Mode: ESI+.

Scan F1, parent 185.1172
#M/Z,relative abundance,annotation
55.0183,51,C3H3O+
55.0547,598,C4H7+
67.0545,126,C5H7+
69.0338,84,C4H5O+
69.0702,113,C5H9+
79.0543,178,C6H7+
81.0700,142,C6H9+
83.0492,39,
83.0856,435,C6H11+
93.0699,88,C7H9+
97.1011,999,C7H13+
98.1043,34,
107.0854,335,C8H11+
111.0804,28,
117.0697,45,C9H9+
125.0960,451,C8H13O+
135.0802,75,C9H11O+
143.0854,47,
What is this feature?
Composition C10H17O3+; not identified further. RT = 453 s

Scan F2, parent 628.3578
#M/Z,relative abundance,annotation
57.0704,78,C4H9+
67.0545,40,C5H7+
71.0858,84,C5H11+
83.0493,48,C5H7O+
85.1012,38,
86.0965,674,C5H12N+
95.0857,43,C7H11+
97.1013,26,
111.0440,371,C6H7O2+
146.9818,224,C2H5NaO4P+
184.0733,184,
423.3130,86,
441.2397,49,C23H38O6P+
445.2921,999,
446.2923,154,C25H44NaO3P+•
569.2841,377,C27H47NaO9P+
570.2838,38,
628.3570,26,precursor
What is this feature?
[M+Na]+ of PC 22:2;O, C30H56NO9P. RT = 408 s

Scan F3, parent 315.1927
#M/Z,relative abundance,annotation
117.0698,127,C9H9+
129.0697,74,C10H9+
131.0855,148,C10H11+
143.0856,87,C11H11+
145.1011,79,C11H13+
157.1013,73,C12H13+
171.1168,82,C13H15+
185.0959,50,
185.1325,70,C14H17+
187.1480,49,C14H19+
199.1117,72,
199.1476,59,C15H19+
239.1800,48,C18H23+
241.1951,132,C18H25+
255.2108,58,
265.1946,81,
283.2051,110,
315.1929,999,precursor
Which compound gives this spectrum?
Composition C18H28NaO3+; not identified further. This ion alone may not settle the call. RT = 415 s

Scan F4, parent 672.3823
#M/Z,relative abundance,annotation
57.0381,22,
57.9625,21,
71.0856,34,
81.0697,43,C6H9+
86.0965,506,C5H12N+
99.0438,44,C5H7O2+
146.9816,299,C2H5NaO4P+
184.0730,999,
368.1349,40,
489.3105,223,
563.5721,34,
613.3274,52,
Best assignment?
Composition C32H60NNaO10P+; not identified further. Class: Glycerophospholipids. RT = 449 s

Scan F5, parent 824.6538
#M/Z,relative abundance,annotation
86.0965,130,C5H12N+
126.8863,26,
172.1022,25,
177.8888,26,
184.0733,999,C5H15NO4P+
185.0764,29,
288.3182,29,
423.3234,179,C22H48O5P+
424.3265,124,
564.5746,30,
Which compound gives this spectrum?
[M+H]+ of PC O-40:4, C48H90NO7P (rule-based lipid annotation). RT = 527 s

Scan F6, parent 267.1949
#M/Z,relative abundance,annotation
57.0339,357,C3H5O+
67.0545,202,C5H7+
79.0545,290,C6H7+
81.0700,716,C6H9+
83.0492,421,C5H7O+
83.0856,224,C6H11+
91.0541,195,C7H7+
93.0698,368,C7H9+
95.0853,445,C7H11+
107.0854,570,C8H11+
109.0648,999,C7H9O+
111.0804,188,C7H11O+
119.0853,454,C9H11+
121.1011,265,C9H13+
133.1011,330,C10H13+
179.1429,486,C12H19O+
199.1471,260,C15H19+
235.1687,842,C15H23O2+
Identity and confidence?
Composition C16H27O3+; not identified further. RT = 387 s

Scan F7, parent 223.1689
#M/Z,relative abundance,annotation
67.0545,407,C5H7+
79.0542,128,C6H7+
81.0700,856,C6H9+
85.0648,67,C5H9O+
91.0541,70,C7H7+
93.0698,274,C7H9+
95.0854,999,C7H11+
107.0854,323,C8H11+
109.1011,233,C8H13+
121.1011,149,C9H13+
131.0853,213,
145.1011,75,C11H13+
147.1166,90,C11H15+
149.1327,221,C11H17+
163.1480,134,C12H19+
173.1324,408,C13H17+
191.1429,193,C13H19O+
223.1694,220,precursor
Best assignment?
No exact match. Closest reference: FA 17:2;O ([M+H-H2O]+ 265.2162), shifted by -42.0470 (-C3H6). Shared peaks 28, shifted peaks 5. Ion formula C14H23O2+. Treat the relationship as a lead only. RT = 439 s

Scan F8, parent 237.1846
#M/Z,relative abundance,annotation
67.0545,325,C5H7+
79.0543,93,C6H7+
81.0700,822,C6H9+
93.0699,132,C7H9+
95.0855,999,C7H11+
107.0854,236,C8H11+
109.1011,356,C8H13+
119.0858,69,C9H11+
121.1011,290,C9H13+
123.1167,80,C9H15+
131.0855,139,
145.1010,117,
149.0960,64,C10H13O+
163.1480,209,C12H19+
177.1636,76,
187.1480,365,C14H19+
205.1585,226,C14H21O+
237.1844,168,precursor
Identity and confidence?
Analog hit: FA 18:3 methyl ester | [M+H]+ | delta -56.0626 | -C4H8. (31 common, 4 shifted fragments) Likely C15H24O2, observed as [M+H]+. Suggests C4H8 fewer (shorter chain). The scaffold is a hypothesis. RT = 438 s

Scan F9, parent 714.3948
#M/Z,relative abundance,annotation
54.0424,24,
60.0812,26,
67.0547,53,C5H7+
81.0702,45,C6H9+
86.0964,788,C5H12N+
88.8819,29,
95.0858,44,C7H11+
104.1067,117,C5H14NO+
124.9994,63,
146.9817,202,C2H5NaO4P+
184.0732,999,
195.0634,39,
337.2735,72,C21H37O3+
509.1209,33,
531.3302,409,
532.3301,65,
655.3173,187,
What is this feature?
Composition C34H62NNaO11P+; not identified further. Class: Glycerophospholipids. RT = 377 s

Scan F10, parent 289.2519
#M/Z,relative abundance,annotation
67.0544,81,C5H7+
81.0700,311,C6H9+
90.0028,77,
90.9766,342,
93.0699,102,C7H9+
95.0856,259,C7H11+
107.0853,282,C8H11+
109.1012,122,C8H13+
121.1013,364,C9H13+
131.0856,81,C10H11+
135.1166,410,C10H15+
145.1013,91,C11H13+
147.1164,78,C11H15+
149.1326,135,C11H17+
159.1164,132,C12H15+
173.1319,80,C13H17+
271.2411,546,C20H31+
289.2517,999,precursor
What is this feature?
Composition C20H33O+; not identified further. RT = 487 s

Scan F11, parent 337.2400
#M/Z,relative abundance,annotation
67.0545,303,C5H7+
79.0543,242,C6H7+
81.0700,310,C6H9+
93.0699,335,C7H9+
95.0855,539,C7H11+
99.0804,225,C6H11O+
107.0490,225,C7H7O+
107.0856,479,C8H11+
117.0698,251,C9H9+
121.1010,460,C9H13+
131.0855,573,C10H11+
133.0647,588,
149.0960,999,C10H13O+
151.1116,319,C10H15O+
159.0804,289,
177.0908,472,
319.2262,474,
337.2365,283,precursor
What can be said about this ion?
Level 4: C17H36O4S | [M+H]+. RT = 412 s

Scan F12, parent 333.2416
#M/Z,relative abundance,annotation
67.0546,522,C5H7+
79.0544,876,C6H7+
81.0700,936,C6H9+
91.0543,751,C7H7+
93.0698,869,C7H9+
105.0698,627,C8H9+
107.0490,999,C7H7O+
107.0854,474,C8H11+
109.0646,490,C7H9O+
119.0854,772,C9H11+
131.0856,563,C10H11+
133.0647,821,C9H9O+
147.0802,595,C10H11O+
149.0961,515,C10H13O+
161.1324,457,C12H17+
189.1271,706,C13H17O+
301.2158,953,C20H29O2+
333.2422,968,precursor
Identity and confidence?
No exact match. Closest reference: Prostaglandin A1, CCCCCC(O)C=CC1C=CC(=O)C1CCCCCCC(=O)O ([M+H-H2O]+ 319.2268), shifted by +14.0157 (+CH2). (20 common, 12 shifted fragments) Ion formula C21H33O3+. The scaffold is a hypothesis. RT = 392 s

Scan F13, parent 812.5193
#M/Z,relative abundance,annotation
67.0541,30,
69.0704,34,
81.0696,44,C6H9+
86.0964,134,C5H12N+
91.0538,39,
120.9659,370,
157.8074,33,
164.0082,256,C2H8NNaO4P+
184.0729,999,
264.2729,37,
309.2554,34,
610.8909,38,
775.0400,39,
What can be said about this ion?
Composition C45H76NNaO8P+; not identified further. Class: Glycerophospholipids. This ion alone may not settle the call. RT = 533 s

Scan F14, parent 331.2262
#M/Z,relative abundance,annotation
71.0858,489,C5H11+
79.0543,117,C6H7+
81.0701,258,C6H9+
91.0541,330,C7H7+
93.0698,177,C7H9+
99.0804,345,C6H11O+
105.0699,283,C8H9+
109.1012,113,C8H13+
117.0698,235,C9H9+
119.0856,274,C9H11+
131.0858,229,C10H11+
133.1010,202,C10H13+
143.0854,214,C11H11+
157.1012,107,C12H13+
183.1176,185,C14H15+
201.1275,209,C14H17O+
299.2000,109,
331.2256,999,precursor
Which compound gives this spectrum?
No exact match. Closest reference: FA 20:4;O ([M+H-H2O]+ 303.2319), shifted by +27.9949 (+CO). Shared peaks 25, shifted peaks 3. That gives C21H31O3+. The link is tentative. RT = 426 s

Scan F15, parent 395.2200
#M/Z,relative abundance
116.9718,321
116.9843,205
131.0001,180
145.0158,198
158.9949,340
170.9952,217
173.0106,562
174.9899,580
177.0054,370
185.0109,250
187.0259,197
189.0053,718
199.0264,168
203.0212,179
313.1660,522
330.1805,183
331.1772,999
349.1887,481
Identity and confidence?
Unassigned. RT = 494 s

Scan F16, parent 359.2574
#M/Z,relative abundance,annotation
67.0545,396,C5H7+
81.0699,478,C6H9+
91.0543,377,C7H7+
93.0699,458,C7H9+
95.0855,485,C7H11+
105.0698,329,C8H9+
107.0858,326,C8H11+
109.1013,423,C8H13+
119.0854,509,C9H11+
131.0851,390,C10H11+
137.0957,433,C9H13O+
147.1169,327,C11H15+
159.1171,341,C12H15+
169.1008,337,C13H13+
189.1270,337,C13H17O+
309.2197,346,
327.2312,818,C22H31O2+
359.2585,999,precursor
Annotation?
Composition C23H35O3+; not identified further. RT = 420 s

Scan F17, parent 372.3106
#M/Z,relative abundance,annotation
67.0545,254,C5H7+
69.0702,275,C5H9+
71.0859,841,C5H11+
81.0699,207,C6H9+
83.0856,168,C6H11+
93.0698,220,C7H9+
95.0855,245,C7H11+
97.0645,160,C6H9O+
99.0804,973,C6H11O+
107.0855,223,C8H11+
109.1011,99,C8H13+
121.1011,232,C9H13+
135.1166,999,C10H15+
145.1017,122,C11H13+
153.1273,566,C10H17O+
163.1119,212,C11H15O+
231.1589,591,C12H23O4+
305.2480,462,C20H33O2+
What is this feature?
Best ion formula, uncertain: C21H42NO4+. This ion alone may not settle the call. RT = 431 s

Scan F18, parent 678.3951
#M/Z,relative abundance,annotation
57.0704,151,C4H9+
67.0546,80,C5H7+
71.0857,155,C5H11+
81.0700,140,C6H9+
85.1012,115,C6H13+
86.0965,93,C5H12N+
91.0541,75,C7H7+
95.0856,126,C7H11+
105.0697,140,C8H9+
133.0648,154,C9H9O+
137.0596,297,C8H9O2+
151.0752,269,C9H11O2+
179.0704,103,C10H11O3+
184.0732,999,C5H15NO4P+
185.0767,87,
215.0918,90,C10H15O5+
341.3038,92,C21H41O3+
537.3784,245,C31H53O7+
Annotation?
Composition C33H61NO11P+; not identified further. Class: Glycerophospholipids. RT = 432 s

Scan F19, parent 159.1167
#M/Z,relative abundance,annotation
67.0545,25,C5H7+
79.0543,33,C6H7+
81.0699,39,C6H9+
91.0541,65,C7H7+
93.0698,17,C7H9+
105.0698,82,C8H9+
117.0697,297,C9H9+
117.9595,14,
118.0722,12,
129.0698,11,
131.0854,365,C10H11+
132.0887,19,
144.0932,16,
157.1011,21,
159.1167,999,precursor
What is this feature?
Composition C12H15+; not identified further. RT = 400 s

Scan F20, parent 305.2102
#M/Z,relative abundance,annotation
67.0545,378,C5H7+
69.0702,318,C5H9+
79.0545,349,C6H7+
81.0700,505,C6H9+
91.0542,380,C7H7+
93.0697,640,C7H9+
95.0855,462,C7H11+
105.0697,297,C8H9+
107.0491,720,C7H7O+
107.0852,436,C8H11+
121.1011,387,C9H13+
131.0854,281,C10H11+
135.0802,887,C9H11O+
137.0959,319,C9H13O+
149.0961,819,C10H13O+
163.1114,461,C11H15O+
273.1845,500,
305.2101,999,precursor
Which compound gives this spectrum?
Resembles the [M+H-H2O]+ spectrum of FA 20:4;O (m/z 303.2319); the precursor differs by +O -CH2. 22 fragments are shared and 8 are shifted. That gives C19H29O3+. The link is tentative. RT = 389 s

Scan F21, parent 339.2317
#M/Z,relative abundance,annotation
67.0546,127,C5H7+
81.0700,199,C6H9+
93.0700,141,C7H9+
95.0856,139,C7H11+
117.0695,118,C9H9+
119.0856,156,C9H11+
131.0852,145,C10H11+
141.0698,120,C11H9+
155.0854,141,C12H11+
169.1013,216,C13H13+
171.1166,127,C13H15+
183.1168,184,C14H15+
197.1322,161,C15H17+
211.1481,170,C16H19+
265.1946,203,C20H25+
289.1936,185,
307.2049,320,C22H27O+
339.2315,999,precursor
Identity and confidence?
Composition C23H31O2+; not identified further. RT = 403 s

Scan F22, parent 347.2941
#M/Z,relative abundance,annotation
81.0699,707,C6H9+
93.0698,305,C7H9+
95.0855,999,C7H11+
99.0440,586,C5H7O2+
107.0853,393,C8H11+
109.1011,633,C8H13+
121.1010,340,C9H13+
123.1165,485,C9H15+
133.1010,284,C10H13+
135.1169,281,C10H15+
137.1325,393,C10H17+
141.0909,463,C8H13O2+
149.1322,381,C11H17+
163.1483,270,C12H19+
203.1790,222,C15H23+
271.2413,226,C20H31+
329.2834,338,C23H37O+
347.2951,363,precursor
Identity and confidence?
Composition C23H39O2+; not identified further. RT = 490 s

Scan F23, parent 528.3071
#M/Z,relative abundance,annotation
62.0604,999,C2H8NO+
67.0546,380,C5H7+
79.0544,301,C6H7+
81.0698,370,C6H9+
91.0541,319,C7H7+
93.0700,360,C7H9+
95.0855,292,C7H11+
98.9840,157,H4O4P+
104.1069,126,C5H14NO+
105.0696,198,C8H9+
107.0854,263,C8H11+
117.0700,119,C9H9+
119.0856,165,C9H11+
121.1009,130,C9H13+
131.0857,232,C10H11+
145.1008,144,C11H13+
184.0727,121,C5H15NO4P+
387.2891,894,C25H39O3+
Which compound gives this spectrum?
Composition C27H47NO7P+; not identified further. Class: Glycerophospholipids. RT = 368 s

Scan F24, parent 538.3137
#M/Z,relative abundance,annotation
57.0704,185,C4H9+
67.0545,40,C5H7+
71.0857,119,C5H11+
81.0699,84,C6H9+
83.0856,68,C6H11+
85.0285,596,C4H5O2+
85.1013,87,C6H13+
95.0853,138,C7H11+
97.1011,39,
109.1012,94,C8H13+
110.0601,63,C6H8NO+
159.0649,60,C7H11O4+
184.0731,33,
239.2367,42,C16H31O+
282.2779,43,C18H36NO+
313.2733,48,C19H37O3+
397.2946,999,C23H41O5+
398.2977,145,
What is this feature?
Composition C25H49NO9P+; not identified further. Class: Glycerophospholipids. RT = 387 s

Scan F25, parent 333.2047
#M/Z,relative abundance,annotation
71.0492,165,C4H7O+
79.0544,206,C6H7+
91.0540,280,C7H7+
93.0696,157,C7H9+
105.0700,212,C8H9+
107.0490,451,C7H7O+
109.0647,865,C7H9O+
117.0694,208,C9H9+
131.0854,361,C10H11+
143.0850,171,C11H11+
145.1008,450,C11H13+
159.1168,186,C12H15+
169.1010,438,C13H13+
173.0958,248,C12H13O+
187.1116,337,C13H15O+
193.1214,175,C12H17O2+
205.1219,222,C13H17O2+
333.2047,999,precursor
Annotation?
Composition C20H29O4+; not identified further. RT = 376 s

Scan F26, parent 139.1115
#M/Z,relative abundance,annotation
55.0547,238,C4H7+
56.9652,135,
57.0339,95,C3H5O+
67.0545,143,C5H7+
69.0337,76,C4H5O+
69.0701,145,C5H9+
72.9373,72,
74.0966,83,
79.0543,295,C6H7+
81.0699,84,C6H9+
83.0492,999,C5H7O+
83.0855,59,C6H11+
93.0698,353,C7H9+
95.0854,129,C7H11+
97.0647,176,C6H9O+
116.9718,263,
121.1010,93,C9H13+
139.1115,438,precursor
Which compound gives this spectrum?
Composition C9H15O+; not identified further. RT = 395 s

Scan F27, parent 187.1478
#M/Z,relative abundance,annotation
56.9652,105,
67.0544,81,C5H7+
70.9807,60,
81.0699,48,C6H9+
83.0854,42,C6H11+
88.0214,109,
91.0540,50,C7H7+
93.0699,61,C7H9+
105.0696,57,C8H9+
117.0697,92,C9H9+
119.0852,100,C9H11+
131.0854,323,C10H11+
143.0852,47,C11H11+
145.1010,374,C11H13+
159.1166,106,C12H15+
164.9843,111,
169.1011,92,
187.1479,999,precursor
What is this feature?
Composition C14H19+; not identified further. RT = 439 s

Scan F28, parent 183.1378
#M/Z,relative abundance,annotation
55.0547,104,C4H7+
57.0703,139,C4H9+
67.0546,85,C5H7+
68.9974,95,C3HO2+
69.0702,80,C5H9+
71.0130,590,C3H3O2+
71.0494,35,C4H7O+
71.0859,37,C5H11+
81.0336,45,C5H5O+
81.0700,143,C6H9+
95.0855,111,C7H11+
97.1012,42,C7H13+
99.0440,128,C5H7O2+
113.0596,247,C6H9O2+
118.9673,146,
127.0752,94,C7H11O2+
141.9833,59,
183.1379,999,precursor
What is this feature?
C11H19O2+; most likely C11H18O2 as [M+H]+. No structure assigned. RT = 472 s.
Structure candidates for C11H18O2 [M+H]+, most likely first: 2-hexyl-2,3-dihydropyran-4-one, CCCCCCC1CC(=O)C=CO1 (0.18); 4-hexyl-3-hydroxycyclopent-2-en-1-one, CCCCCCC1CC(=O)C=C1O (0.04); 3-methyl-2-pentyl-2,3-dihydropyran-4-one, CCCCCC1OC=CC(=O)C1C (0.04); 2-methyl-2-pentyl-3H-pyran-4-one, CCCCCC1(C)CC(=O)C=CO1 (0.04); other (0.70)

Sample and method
Organism: Mus musculus
Mass spectrometer: Q Exactive
Preparation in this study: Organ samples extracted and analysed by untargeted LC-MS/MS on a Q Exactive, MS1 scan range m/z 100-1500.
Run details: sex: female; material: heart
Data set: ABX 3D Mouse Plates 22-28
